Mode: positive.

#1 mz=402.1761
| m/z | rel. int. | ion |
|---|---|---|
| 89.0598 | 87 | C4H9O2+ |
| 109.0649 | 22 | C7H9O+ |
| 111.0441 | 24 | C6H7O2+ |
| 133.0861 | 53 | C6H13O3+ |
| 161.0962 | 20 | C11H13O+ |
| 173.0961 | 19 | C12H13O+ |
| 189.0910 | 22 | C12H13O2+ |
| 229.1227 | 20 | C15H17O2+ |
| 233.1173 | 22 | C14H17O3+ |
| 247.1332 | 21 | C15H19O3+ |
| 257.1177 | 26 | C16H17O3+ |
| 261.1125 | 24 | C15H17O4+ |
| 275.1280 | 35 | C16H19O4+ |
| 289.1073 | 23 | C16H17O5+ |
| 293.1386 | 29 | C16H21O5+ |
| 303.1229 | 41 | C17H19O5+ loss of CH9NO4 |
| 303.1591 | 38 |  |
| 307.1179 | 33 | C16H19O6+ loss of C2H9NO3 |
| 321.1335 | 75 | C17H21O6+ loss of CH7NO3 |
| 321.1700 | 34 |  |
| 331.1172 | 27 | C18H19O6+ loss of H9NO3 |
| 331.1542 | 45 |  |
| 339.1440 | 50 | C17H23O7+ loss of CH5NO2 |
| 349.1275 | 62 | C18H21O7+ loss of 2 H2O + NH3 |
| 349.1649 | 61 |  |
| 367.1384 | 100 | C18H23O8+ loss of H2O + NH3 |
| 367.1764 | 48 |  |
| 385.1448 | 34 |  |
Interpretation: Likely formula C18H24O9 ([M+NH4]+, ion C18H28NO9+). RT = 5.2 min

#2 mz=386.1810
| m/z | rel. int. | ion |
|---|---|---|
| 89.0598 | 30 | C4H9O2+ |
| 103.0391 | 15 | C4H7O3+ |
| 133.0860 | 23 | C6H13O3+ |
| 217.1224 | 16 | C14H17O2+ |
| 231.1379 | 13 | C15H19O2+ |
| 241.1230 | 16 | C16H17O2+ |
| 243.1378 | 13 | C16H19O2+ |
| 245.1175 | 21 | C15H17O3+ |
| 259.1333 | 28 | C16H19O3+ |
| 261.1486 | 13 | C16H21O3+ |
| 263.1282 | 15 | C15H19O4+ |
| 273.1125 | 16 | C16H17O4+ |
| 277.1438 | 19 | C16H21O4+ |
| 287.1282 | 39 | C17H19O4+ loss of CH9NO4 |
| 287.1641 | 13 |  |
| 291.1231 | 20 | C16H19O5+ loss of C2H9NO3 |
| 305.1389 | 62 | C17H21O5+ loss of CH7NO3 |
| 305.1747 | 15 |  |
| 309.1338 | 14 | C16H21O6+ loss of C2H7NO2 |
| 315.1228 | 22 | C18H19O5+ loss of H9NO3 |
| 315.1596 | 19 |  |
| 323.1495 | 39 | C17H23O6+ loss of CH5NO2 |
| 333.1334 | 61 | C18H21O6+ loss of 2 H2O + NH3 |
| 333.1703 | 31 |  |
| 351.1073 | 14 |  |
| 351.1443 | 100 | C18H23O7+ loss of H2O + NH3 |
| 351.1812 | 22 |  |
| 369.1549 | 45 | C18H25O8+ loss of NH3 |
Interpretation: Likely formula C18H24O8 ([M+NH4]+, ion C18H28NO8+). RT = 5.2 min

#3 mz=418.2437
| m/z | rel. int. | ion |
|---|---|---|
| 83.0493 | 8 | C5H7O+ |
| 101.0598 | 23 | C5H9O2+ |
| 109.0649 | 4 |  |
| 109.1014 | 4 | C8H13+ |
| 111.0441 | 50 | C6H7O2+ |
| 119.0855 | 3 |  |
| 123.0805 | 3 |  |
| 129.0546 | 52 | C6H9O3+ |
| 147.0652 | 30 | C6H11O4+ |
| 165.0910 | 4 |  |
| 183.1017 | 28 | C10H15O3+ |
| 201.1121 | 100 | C10H17O4+ |
| 255.1593 | 5 | C14H23O4+ |
| 291.1226 | 4 |  |
| 301.1438 | 3 |  |
| 311.1496 | 3 |  |
| 319.1177 | 5 |  |
| 319.1540 | 6 | C18H23O5+ loss of C2H13NO3 |
| 329.1616 | 10 |  |
| 337.1281 | 6 |  |
| 337.1651 | 5 | C18H25O6+ loss of C2H11NO2 |
| 347.1493 | 5 |  |
| 355.1375 | 4 |  |
| 365.1222 | 5 |  |
| 365.1592 | 8 |  |
| 383.1334 | 7 |  |
| 383.1699 | 5 |  |
| 401.2177 | 25 | C20H33O8+ loss of NH3 |
Interpretation: The ion is C20H36NO8+. RT = 5.2 min

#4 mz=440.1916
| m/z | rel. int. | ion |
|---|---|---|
| 109.0649 | 16 | C7H9O+ |
| 159.0654 | 21 | C7H11O4+ |
| 253.1227 | 17 |  |
| 267.1380 | 16 | C18H19O2+ |
| 271.1332 | 17 | C17H19O3+ |
| 281.1173 | 18 | C18H17O3+ |
| 295.1329 | 20 | C19H19O3+ |
| 297.1491 | 19 | C19H21O3+ |
| 299.1284 | 22 | C18H19O4+ |
| 313.1437 | 32 | C19H21O4+ |
| 317.1383 | 19 | C18H21O5+ |
| 327.1228 | 19 | C19H19O5+ |
| 331.1546 | 23 | C19H23O5+ |
| 341.1388 | 46 | C20H21O5+ loss of CH9NO4 |
| 341.1754 | 23 |  |
| 345.1335 | 23 | C19H21O6+ loss of C2H9NO3 |
| 359.1492 | 68 | C20H23O6+ loss of CH7NO3 |
| 359.1870 | 17 |  |
| 363.1440 | 21 | C19H23O7+ loss of C2H7NO2 |
| 369.1329 | 25 | C21H21O6+ loss of H9NO3 |
| 369.1711 | 21 |  |
| 377.1605 | 49 | C20H25O7+ loss of CH5NO2 |
| 387.1436 | 65 | C21H23O7+ loss of 2 H2O + NH3 |
| 387.1824 | 40 |  |
| 405.1547 | 100 | C21H25O8+ loss of H2O + NH3 |
| 405.1943 | 21 |  |
| 423.1657 | 65 | C21H27O9+ loss of NH3 |
| 440.1880 | 16 | precursor |
Interpretation: Likely formula C21H26O9 ([M+NH4]+, ion C21H30NO9+). RT = 5.2 min

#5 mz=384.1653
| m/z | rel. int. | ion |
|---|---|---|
| 171.1169 | 15 | C13H15+ |
| 215.1071 | 22 | C14H15O2+ |
| 229.1224 | 22 | C15H17O2+ |
| 231.1380 | 16 | C15H19O2+ |
| 241.1212 | 20 |  |
| 243.1020 | 16 | C15H15O3+ |
| 243.1383 | 24 | C16H19O2+ |
| 257.1176 | 28 | C16H17O3+ |
| 257.1538 | 21 | C17H21O2+ |
| 259.1332 | 20 | C16H19O3+ |
| 261.1125 | 19 | C15H17O4+ |
| 271.1331 | 17 | C17H19O3+ |
| 275.1280 | 33 | C16H19O4+ |
| 285.1127 | 25 | C17H17O4+ loss of CH9NO4 |
| 285.1488 | 37 |  |
| 289.1440 | 19 | C17H21O4+ loss of CH5NO4 |
| 303.1230 | 59 | C17H19O5+ loss of CH7NO3 |
| 303.1595 | 49 |  |
| 313.1436 | 25 |  |
| 321.1336 | 53 | C17H21O6+ loss of CH5NO2 |
| 321.1700 | 21 |  |
| 331.1175 | 46 | C18H19O6+ loss of 2 H2O + NH3 |
| 331.1545 | 69 |  |
| 349.1280 | 100 | C18H21O7+ loss of H2O + NH3 |
| 349.1654 | 77 |  |
| 367.1386 | 73 | C18H23O8+ loss of NH3 |
| 367.1766 | 40 |  |
| 384.1655 | 17 | precursor |
Interpretation: Likely formula C18H22O8 ([M+NH4]+, ion C18H26NO8+). RT = 5.2 min

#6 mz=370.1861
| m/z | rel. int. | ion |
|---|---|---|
| 117.0546 | 29 | C5H9O3+ |
| 131.0704 | 24 | C6H11O3+ |
| 215.1071 | 15 |  |
| 217.1225 | 16 | C14H17O2+ |
| 229.1226 | 20 | C15H17O2+ |
| 243.1381 | 25 | C16H19O2+ |
| 245.1539 | 15 | C16H21O2+ |
| 247.1332 | 15 | C15H19O3+ |
| 257.1175 | 14 | C16H17O3+ |
| 261.1125 | 15 | C15H17O4+ |
| 261.1487 | 16 | C16H21O3+ |
| 271.1330 | 36 | C17H19O3+ loss of CH9NO4 |
| 272.2586 | 18 |  |
| 275.1278 | 19 | C16H19O4+ loss of C2H9NO3 |
| 289.1077 | 22 | C16H17O5+ loss of C2H11NO2 |
| 289.1436 | 64 | C17H21O4+ loss of CH7NO3 |
| 299.1279 | 19 | C18H19O4+ loss of H9NO3 |
| 307.1178 | 25 | C16H19O6+ loss of C2H9NO |
| 307.1540 | 36 | C17H23O5+ loss of CH5NO2 |
| 317.1015 | 16 |  |
| 317.1384 | 66 | C18H21O5+ loss of 2 H2O + NH3 |
| 317.1751 | 31 |  |
| 335.1124 | 44 |  |
| 335.1490 | 100 | C18H23O6+ loss of H2O + NH3 |
| 335.1862 | 22 |  |
| 353.1223 | 31 |  |
| 353.1599 | 68 | C18H25O7+ loss of NH3 |
| 370.1883 | 14 | precursor |
Interpretation: Likely formula C18H24O7 ([M+NH4]+, ion C18H28NO7+). RT = 5.2 min

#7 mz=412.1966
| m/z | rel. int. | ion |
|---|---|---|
| 99.0441 | 22 | C5H7O2+ |
| 203.1068 | 13 | C13H15O2+ |
| 229.1222 | 13 | C15H17O2+ |
| 243.1378 | 16 | C16H19O2+ |
| 257.1176 | 15 |  |
| 267.1384 | 14 | C18H19O2+ |
| 271.1331 | 18 | C17H19O3+ |
| 285.1126 | 14 | C17H17O4+ |
| 285.1488 | 26 | C18H21O3+ |
| 289.1437 | 15 | C17H21O4+ |
| 295.1331 | 13 | C19H19O3+ |
| 299.1283 | 13 | C18H19O4+ |
| 303.1230 | 16 | C17H19O5+ |
| 303.1594 | 18 | C18H23O4+ |
| 313.1439 | 42 | C19H21O4+ loss of CH9NO4 |
| 317.1387 | 18 | C18H21O5+ loss of C2H9NO3 |
| 331.1175 | 21 | C18H19O6+ loss of C2H11NO2 |
| 331.1544 | 58 | C19H23O5+ loss of CH7NO3 |
| 341.1388 | 24 | C20H21O5+ loss of H9NO3 |
| 349.1278 | 25 | C18H21O7+ loss of C2H9NO |
| 349.1653 | 33 | C19H25O6+ loss of CH5NO2 |
| 359.1117 | 16 |  |
| 359.1494 | 59 | C20H23O6+ loss of 2 H2O + NH3 |
| 377.1214 | 36 |  |
| 377.1602 | 100 | C20H25O7+ loss of H2O + NH3 |
| 395.1326 | 27 |  |
| 395.1709 | 48 | C20H27O8+ loss of NH3 |
| 412.2003 | 19 | precursor |
Interpretation: Likely formula C20H26O8 ([M+NH4]+, ion C20H30NO8+). RT = 5.2 min

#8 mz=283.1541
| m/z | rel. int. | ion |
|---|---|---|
| 95.0855 | 23 | C7H11+ |
| 99.0441 | 28 | C5H7O2+ |
| 107.0856 | 24 | C8H11+ |
| 119.0856 | 23 | C9H11+ |
| 121.1012 | 24 | C9H13+ |
| 123.0805 | 24 | C8H11O+ |
| 125.0598 | 23 | C7H9O2+ |
| 135.0805 | 29 | C9H11O+ |
| 145.1012 | 27 | C11H13+ |
| 149.0962 | 26 | C10H13O+ |
| 163.0755 | 32 | C10H11O2+ |
| 163.1118 | 100 | C11H15O+ |
| 177.0911 | 26 | C11H13O2+ |
| 181.0863 | 31 | C10H13O3+ |
| 181.1222 | 30 | C11H17O2+ |
| 187.1118 | 25 | C13H15O+ loss of C2H8O4 |
| 191.0704 | 24 |  |
| 191.1067 | 30 | C12H15O2+ loss of C3H8O3 |
| 205.1226 | 30 | C13H17O2+ loss of C2H6O3 |
| 209.0810 | 62 | C11H13O4+ loss of C4H10O |
| 219.1019 | 37 | C13H15O3+ loss of C2H8O2 |
| 219.1376 | 28 | C14H19O2+ loss of CH2O2 + H2O |
| 247.0965 | 23 |  |
| 247.1328 | 40 | C15H19O3+ loss of 2 H2O |
| 265.1072 | 29 |  |
| 265.1433 | 64 | C15H21O4+ loss of H2O |
| 266.1391 | 25 |  |
| 283.1536 | 86 | precursor |
Interpretation: The ion is C15H23O5+. RT = 5.2 min

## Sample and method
Source given for the study: environmental samples
Instrument: Q Exactive
Study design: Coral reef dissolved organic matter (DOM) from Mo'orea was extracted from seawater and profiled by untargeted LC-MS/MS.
Material: seawater DOM (PPL extract)
Method: Q Exactive LC-MS/MS, PPL extract
Setting: coral reef, Mo'orea
Study: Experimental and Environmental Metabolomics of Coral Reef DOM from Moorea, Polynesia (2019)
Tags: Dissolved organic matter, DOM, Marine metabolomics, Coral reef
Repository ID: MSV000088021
